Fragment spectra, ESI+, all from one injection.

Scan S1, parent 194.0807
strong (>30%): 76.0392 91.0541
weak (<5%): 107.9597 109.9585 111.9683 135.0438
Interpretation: Phenylacetylglycine, O=C(O)CNC(=O)Cc1ccccc1; C10H11NO3, [M+H]+. No standard was run. It comes off at 3.3 min.
Annotated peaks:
  91.0541 C7H7+ benzyl/tropylium
  76.0392 C2H6NO2+
Structure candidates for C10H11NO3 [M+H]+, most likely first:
  Phenylacetylglycine, O=C(O)CNC(=O)Cc1ccccc1: 93%
  none of these: 7%

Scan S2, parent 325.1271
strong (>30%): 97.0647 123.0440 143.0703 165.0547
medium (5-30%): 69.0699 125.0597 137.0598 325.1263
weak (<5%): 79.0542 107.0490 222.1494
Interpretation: Likely formula C16H20O7 ([M+H]+, ion C16H21O7+). It comes off at 3.2 min.
Annotated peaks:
  325.1263 C16H21O7+ (precursor)
  165.0547 C9H9O3+
  143.0703 C7H11O3+
  137.0598 C8H9O2+
  125.0597 C7H9O2+
  123.0440 C7H7O2+
  97.0647 C6H9O+
  69.0699 C5H9+

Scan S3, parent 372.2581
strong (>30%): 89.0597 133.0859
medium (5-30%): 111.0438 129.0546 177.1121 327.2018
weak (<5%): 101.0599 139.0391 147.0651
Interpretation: Likely formula C16H34O8 ([M+NH4]+, ion C16H38NO8+). Likely class: Organooxygen compounds. It comes off at 2.9 min.
Annotated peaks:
  327.2018 C14H31O8+
  177.1121 C8H17O4+
  147.0651 C6H11O4+
  139.0391 C7H7O3+
  133.0859 C6H13O3+
  129.0546 C6H9O3+
  111.0438 C6H7O2+
  101.0599 C5H9O2+
  89.0597 C4H9O2+
Structure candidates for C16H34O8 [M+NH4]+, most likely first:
  CCOCCOCCOCCOCCOCCOCCOCCO: 30%
  none of these: 70%

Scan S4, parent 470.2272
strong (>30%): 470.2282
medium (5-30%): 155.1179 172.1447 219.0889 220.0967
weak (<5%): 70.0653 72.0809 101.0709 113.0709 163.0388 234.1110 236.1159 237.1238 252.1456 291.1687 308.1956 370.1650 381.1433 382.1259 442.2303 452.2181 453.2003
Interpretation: Likely formula C25H31N3O6 ([M+H]+, ion C25H32N3O6+). It comes off at 2.9 min.
Annotated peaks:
  470.2282 C25H32N3O6+ (precursor)
  453.2003 C25H29N2O6+
  452.2181 C25H30N3O5+
  381.1433 C21H21N2O5+
  370.1650 C21H24NO5+
  308.1956 C16H26N3O3+
  237.1238 C12H17N2O3+
  236.1159 C12H16N2O3+•
  220.0967 C12H14NO3+
  219.0889 C12H13NO3+•
  172.1447 C8H18N3O+
  163.0388 C9H7O3+
  155.1179 C8H15N2O+
  113.0709 C5H9N2O+
  101.0709 C4H9N2O+
  72.0809 C4H10N+
  70.0653 C4H8N+

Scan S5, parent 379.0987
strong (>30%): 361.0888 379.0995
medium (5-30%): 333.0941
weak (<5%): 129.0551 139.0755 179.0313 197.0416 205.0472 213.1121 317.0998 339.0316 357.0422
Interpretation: Likely formula C16H20O9 ([M+Na]+, ion C16H20NaO9+). It comes off at 2.8 min.
Annotated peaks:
  379.0995 C16H20NaO9+ (precursor)
  361.0888 C16H18NaO8+
  333.0941 C15H18NaO7+
  205.0472 C9H10NaO4+
  197.0416 C7H10NaO5+
  179.0313 C7H8NaO4+
  139.0755 C8H11O2+

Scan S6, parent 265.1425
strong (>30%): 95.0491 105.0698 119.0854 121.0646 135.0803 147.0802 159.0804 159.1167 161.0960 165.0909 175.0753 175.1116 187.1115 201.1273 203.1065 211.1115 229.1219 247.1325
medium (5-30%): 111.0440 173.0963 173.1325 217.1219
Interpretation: Composition C15H21O4+; not identified further. It comes off at 3.2 min.
Annotated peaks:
  247.1325 C15H19O3+
  229.1219 C15H17O2+
  217.1219 C14H17O2+
  211.1115 C15H15O+
  203.1065 C13H15O2+
  201.1273 C14H17O+
  187.1115 C13H15O+
  175.1116 C12H15O+
  175.0753 C11H11O2+
  173.1325 C13H17+
  173.0963 C12H13O+
  165.0909 C10H13O2+
  161.0960 C11H13O+
  159.1167 C12H15+
  159.0804 C11H11O+
  147.0802 C10H11O+
  135.0803 C9H11O+
  121.0646 C8H9O+
  119.0854 C9H11+
  111.0440 C6H7O2+
  105.0698 C8H9+
  95.0491 C6H7O+

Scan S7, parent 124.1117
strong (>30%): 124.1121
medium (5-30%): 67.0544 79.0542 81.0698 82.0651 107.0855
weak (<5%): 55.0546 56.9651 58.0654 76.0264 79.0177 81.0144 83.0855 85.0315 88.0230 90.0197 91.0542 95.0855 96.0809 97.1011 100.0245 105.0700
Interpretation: Composition C8H14N+; not identified further. It comes off at 3.3 min.
Annotated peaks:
  124.1121 C8H14N+ (precursor)
  107.0855 C8H11+
  97.1011 C7H13+
  96.0809 C6H10N+
  95.0855 C7H11+
  83.0855 C6H11+
  82.0651 C5H8N+
  81.0698 C6H9+
  79.0542 C6H7+
  67.0544 C5H7+
  58.0654 C3H8N+
  55.0546 C4H7+

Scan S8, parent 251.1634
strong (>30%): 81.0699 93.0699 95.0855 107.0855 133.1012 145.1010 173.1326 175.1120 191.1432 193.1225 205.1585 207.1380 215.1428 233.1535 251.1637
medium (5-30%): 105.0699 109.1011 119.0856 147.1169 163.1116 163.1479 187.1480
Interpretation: Composition C15H23O3+; not identified further. It comes off at 3.1 min.
Annotated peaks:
  251.1637 C15H23O3+ (precursor)
  233.1535 C15H21O2+
  215.1428 C15H19O+
  207.1380 C13H19O2+
  205.1585 C14H21O+
  193.1225 C12H17O2+
  191.1432 C13H19O+
  187.1480 C14H19+
  175.1120 C12H15O+
  173.1326 C13H17+
  163.1479 C12H19+
  163.1116 C11H15O+
  147.1169 C11H15+
  145.1010 C11H13+
  133.1012 C10H13+
  119.0856 C9H11+
  109.1011 C8H13+
  107.0855 C8H11+
  105.0699 C8H9+
  95.0855 C7H11+
  93.0699 C7H9+
  81.0699 C6H9+

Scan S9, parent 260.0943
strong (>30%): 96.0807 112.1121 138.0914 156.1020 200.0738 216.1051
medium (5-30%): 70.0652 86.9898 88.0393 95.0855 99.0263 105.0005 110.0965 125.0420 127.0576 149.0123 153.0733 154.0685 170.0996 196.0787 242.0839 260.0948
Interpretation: Composition C11H18NO4S+; not identified further. It comes off at 3.0 min.
Annotated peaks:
  260.0948 C11H18NO4S+ (precursor)
  242.0839 C11H16NO3S+
  216.1051 C10H18NO2S+
  200.0738 C9H14NO2S+
  196.0787 C10H14NOS+
  170.0996 C9H16NS+
  156.1020 C8H14NO2+
  154.0685 C8H12NS+
  153.0733 C9H13S+
  138.0914 C8H12NO+
  127.0576 C7H11S+
  125.0420 C7H9S+
  112.1121 C7H14N+
  110.0965 C7H12N+
  105.0005 C3H5O2S+
  99.0263 C5H7S+
  96.0807 C6H10N+
  95.0855 C7H11+
  88.0393 C3H6NO2+
  86.9898 C3H3OS+
  70.0652 C4H8N+

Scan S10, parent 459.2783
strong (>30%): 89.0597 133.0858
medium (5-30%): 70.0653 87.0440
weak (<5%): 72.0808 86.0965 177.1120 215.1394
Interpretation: decaethylene glycol, OCCOCCOCCOCCOCCOCCOCCOCCOCCOCCO; C20H42O11, [M+H]+. No standard was run. It comes off at 3.2 min.
Annotated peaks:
  133.0858 C6H13O3+ (*CCOCCOCCO)
  89.0597 C4H9O2+ (*CCOCCO)
  87.0440 C4H7O2+
Structure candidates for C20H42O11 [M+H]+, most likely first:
  decaethylene glycol, OCCOCCOCCOCCOCCOCCOCCOCCOCCOCCO: 90%
  none of these: 10%

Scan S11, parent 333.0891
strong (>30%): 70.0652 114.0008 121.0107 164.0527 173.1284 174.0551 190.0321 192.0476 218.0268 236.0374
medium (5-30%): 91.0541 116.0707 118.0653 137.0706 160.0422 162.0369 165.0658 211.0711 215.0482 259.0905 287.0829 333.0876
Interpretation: Likely formula C16H16N2O4S ([M+H]+, ion C16H17N2O4S+). It comes off at 2.9 min.
Annotated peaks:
  333.0876 C16H17N2O4S+ (precursor)
  259.0905 C14H15N2OS+
  236.0374 C11H10NO3S+
  218.0268 C11H8NO2S+
  215.0482 C8H11N2O3S+
  211.0711 C9H11N2O4+
  192.0476 C10H10NOS+
  190.0321 C10H8NOS+
  174.0551 C10H8NO2+
  165.0658 C8H9N2O2+
  164.0527 C9H10NS+
  162.0369 C9H8NS+
  160.0422 C6H10NO2S+
  137.0706 C7H9N2O+
  121.0107 C7H5S+
  118.0653 C8H8N+
  116.0707 C5H10NO2+
  114.0008 C4H4NOS+
  91.0541 C7H7+
  70.0652 C4H8N+
Structure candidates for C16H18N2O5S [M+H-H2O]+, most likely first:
  CC1(C)SC2C(NC(=O)C(O)c3ccccc3)C(=O)N2C1C(=O)O: 11%
  none of these: 89%

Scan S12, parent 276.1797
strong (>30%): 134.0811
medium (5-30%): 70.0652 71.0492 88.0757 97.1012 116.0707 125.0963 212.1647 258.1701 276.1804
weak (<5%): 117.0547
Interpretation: Likely formula C13H25NO5 ([M+H]+, ion C13H26NO5+). It comes off at 3.1 min.
Annotated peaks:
  276.1804 C13H26NO5+ (precursor)
  258.1701 C13H24NO4+
  212.1647 C12H22NO2+
  134.0811 C5H12NO3+
  125.0963 C8H13O+
  117.0547 C5H9O3+
  116.0707 C5H10NO2+
  97.1012 C7H13+
  88.0757 C4H10NO+
  71.0492 C4H7O+
  70.0652 C4H8N+

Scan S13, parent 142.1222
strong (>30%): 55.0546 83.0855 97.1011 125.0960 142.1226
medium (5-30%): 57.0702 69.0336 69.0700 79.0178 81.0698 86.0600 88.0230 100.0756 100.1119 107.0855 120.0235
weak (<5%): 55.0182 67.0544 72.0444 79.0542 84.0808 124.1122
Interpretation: Composition C8H16NO+; not identified further. It comes off at 3.3 min.
Annotated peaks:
  142.1226 C8H16NO+ (precursor)
  125.0960 C8H13O+
  107.0855 C8H11+
  100.1119 C6H14N+
  100.0756 C5H10NO+
  97.1011 C7H13+
  86.0600 C4H8NO+
  83.0855 C6H11+
  81.0698 C6H9+
  69.0700 C5H9+
  69.0336 C4H5O+
  57.0702 C4H9+
  55.0546 C4H7+
  55.0182 C3H3O+

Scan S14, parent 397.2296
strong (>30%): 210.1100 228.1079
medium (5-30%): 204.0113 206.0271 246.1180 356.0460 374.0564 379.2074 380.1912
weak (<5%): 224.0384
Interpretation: Composition C18H34N2NaO6+; not identified further. It comes off at 3.3 min.
Annotated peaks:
  210.1100 C9H17NNaO3+

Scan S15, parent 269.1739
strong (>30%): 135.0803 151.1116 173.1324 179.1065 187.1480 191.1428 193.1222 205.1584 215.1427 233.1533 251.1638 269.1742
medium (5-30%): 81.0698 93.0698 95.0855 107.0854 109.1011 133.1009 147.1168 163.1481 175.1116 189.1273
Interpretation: Composition C15H25O4+; not identified further. It comes off at 3.1 min.
Annotated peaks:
  269.1742 C15H25O4+ (precursor)
  251.1638 C15H23O3+
  233.1533 C15H21O2+
  215.1427 C15H19O+
  205.1584 C14H21O+
  193.1222 C12H17O2+
  191.1428 C13H19O+
  189.1273 C13H17O+
  187.1480 C14H19+
  179.1065 C11H15O2+
  175.1116 C12H15O+
  173.1324 C13H17+
  163.1481 C12H19+
  151.1116 C10H15O+
  147.1168 C11H15+
  135.0803 C9H11O+
  133.1009 C10H13+
  109.1011 C8H13+
  107.0854 C8H11+
  95.0855 C7H11+
  93.0698 C7H9+
  81.0698 C6H9+

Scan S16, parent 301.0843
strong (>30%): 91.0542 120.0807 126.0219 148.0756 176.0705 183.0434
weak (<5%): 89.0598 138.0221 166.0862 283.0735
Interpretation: Likely formula C12H16N2O5S ([M+H]+, ion C12H17N2O5S+). Likely class: Carboxylic acids and derivatives. It comes off at 2.8 min.
Annotated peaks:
  183.0434 C4H11N2O4S+
  176.0705 C10H10NO2+
  148.0756 C9H10NO+
  126.0219 C2H8NO3S+
  120.0807 C8H10N+
  91.0542 C7H7+
Structure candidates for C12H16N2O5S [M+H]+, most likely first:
  O=C(CNC(=O)Cc1ccccc1)NCCS(=O)(=O)O (in silico): 21%
  none of these: 79%

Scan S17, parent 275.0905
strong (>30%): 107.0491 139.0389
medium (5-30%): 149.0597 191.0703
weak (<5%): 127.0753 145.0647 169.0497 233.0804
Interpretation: Level 3: C15H14O5 | [M+H]+ | Afzelechin or isomer | Oc1ccc(C2Oc3cc(O)cc(O)c3CC2O)cc1. It comes off at 3.1 min.
Annotated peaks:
  233.0804 C13H13O4+
  191.0703 C11H11O3+
  169.0497 C8H9O4+
  149.0597 C9H9O2+
  139.0389 C7H7O3+
  107.0491 C7H7O+

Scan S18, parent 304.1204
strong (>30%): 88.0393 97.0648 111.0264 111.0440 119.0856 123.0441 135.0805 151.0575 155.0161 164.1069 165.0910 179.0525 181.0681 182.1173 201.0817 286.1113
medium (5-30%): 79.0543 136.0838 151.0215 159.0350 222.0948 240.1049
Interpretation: Composition C13H22NO5S+; not identified further. It comes off at 3.3 min.
Annotated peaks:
  286.1113 C13H20NO4S+
  240.1049 C12H18NO2S+
  222.0948 C12H16NOS+
  182.1173 C10H16NO2+
  181.0681 C10H13OS+
  179.0525 C10H11OS+
  165.0910 C10H13O2+
  164.1069 C10H14NO+
  155.0161 C7H7O2S+
  151.0575 C9H11S+
  151.0215 C8H7OS+
  135.0805 C9H11O+
  123.0441 C7H7O2+
  119.0856 C9H11+
  111.0440 C6H7O2+
  111.0264 C6H7S+
  97.0648 C6H9O+
  88.0393 C3H6NO2+
  79.0543 C6H7+

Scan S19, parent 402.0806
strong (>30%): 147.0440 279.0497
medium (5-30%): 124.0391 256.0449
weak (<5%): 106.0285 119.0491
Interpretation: Likely formula C19H15NO9 ([M+H]+, ion C19H16NO9+). Likely class: Carboxylic acids and derivatives. It comes off at 3.1 min.
Annotated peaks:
  279.0497 C13H11O7+
  256.0449 C10H10NO7+
  147.0440 C9H7O2+
  124.0391 C6H6NO2+
  106.0285 C6H4NO+
Structure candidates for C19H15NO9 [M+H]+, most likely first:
  O=C(C=Cc1ccc(O)cc1)OC(C(=O)O)C(OC(=O)c1cccnc1)C(=O)O (in silico): 21%
  none of these: 79%

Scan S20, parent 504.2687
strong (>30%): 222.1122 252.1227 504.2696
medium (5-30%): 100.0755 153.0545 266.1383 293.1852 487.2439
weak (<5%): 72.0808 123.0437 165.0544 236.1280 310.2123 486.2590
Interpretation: Likely formula C26H37N3O7 ([M+H]+, ion C26H38N3O7+). Likely class: Phenols. It comes off at 3.0 min.
Annotated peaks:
  504.2696 C26H38N3O7+ (precursor)
  487.2439 C26H35N2O7+
  293.1852 C16H25N2O3+
  266.1383 C14H20NO4+
  252.1227 C13H18NO4+
  236.1280 C13H18NO3+
  222.1122 C12H16NO3+
  153.0545 C8H9O3+
  100.0755 C5H10NO+
  72.0808 C4H10N+
Structure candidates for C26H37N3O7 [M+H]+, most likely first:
  COc1cc(CCC(=O)NCCCCNCCCNC(=O)CCc2ccc(O)c(O)c2)cc(O)c1O (in silico): 7%
  COc1c(O)ccc(CCC(=O)NCCCCNCCCNC(=O)CCc2ccc(O)c(O)c2)c1O (in silico): 3%
  COc1cc(O)c(CCC(=O)NCCCCNCCCNC(=O)CCc2ccc(O)c(O)c2)cc1O (in silico): 3%
  none of these: 87%

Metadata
Source: Ursus arctos
MS platform: Q Exactive
Preparation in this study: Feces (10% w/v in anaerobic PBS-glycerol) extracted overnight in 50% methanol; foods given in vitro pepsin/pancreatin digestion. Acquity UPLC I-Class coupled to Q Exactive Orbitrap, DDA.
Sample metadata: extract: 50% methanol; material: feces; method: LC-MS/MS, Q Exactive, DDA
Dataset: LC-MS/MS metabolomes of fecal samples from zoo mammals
Keywords: Feces
